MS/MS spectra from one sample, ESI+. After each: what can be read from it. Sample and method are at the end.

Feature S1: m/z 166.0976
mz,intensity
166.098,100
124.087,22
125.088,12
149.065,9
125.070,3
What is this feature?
Ion C8H12N3O+, likely [M+H]+ of C8H11N3O; structure open. Retention 8.4 min.

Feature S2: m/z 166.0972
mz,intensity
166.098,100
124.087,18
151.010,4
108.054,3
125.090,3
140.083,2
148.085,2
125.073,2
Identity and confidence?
Ion C8H12N3O+, likely [M+H]+ of C8H11N3O; structure open. Likely class: Organonitrogen compounds. Retention 9.4 min.
Candidates for C8H11N3O [M+H]+, with the chance of each: N-(4,6-dimethylpyrimidin-2-yl)acetamide, CC(=O)Nc1nc(C)cc(C)n1, p=0.05 | N-(2,5-dimethylpyrimidin-4-yl)acetamide, CC(=O)Nc1nc(C)ncc1C (in silico), p=0.05 | other, p=0.90

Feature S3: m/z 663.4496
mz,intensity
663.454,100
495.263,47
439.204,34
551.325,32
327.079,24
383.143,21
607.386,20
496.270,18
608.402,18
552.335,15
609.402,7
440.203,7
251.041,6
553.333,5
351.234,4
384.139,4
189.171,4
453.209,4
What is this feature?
Peaks explained: 609.402 C38H58O4P+, 551.325 C34H48O4P+, 495.263 C30H40O4P+, 439.204 C26H32O4P+, 383.143 C22H24O4P+. Level 3: C42H63O4P | [M+H]+ | Tris(2,4-di-tert-butylphenyl)phosphate or isomer | CC(C)(C)c1ccc(OP(=O)(Oc2ccc(C(C)(C)C)cc2C(C)(C)C)Oc2ccc(C(C)(C)C)cc2C(C)(C)C)c(C(C)(C)C)c1. Retention 9.8 min.

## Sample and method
Acquired on: maXis
Run type: blank
Dataset: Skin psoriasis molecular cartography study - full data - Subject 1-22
Keywords: Skin, Psoriasis
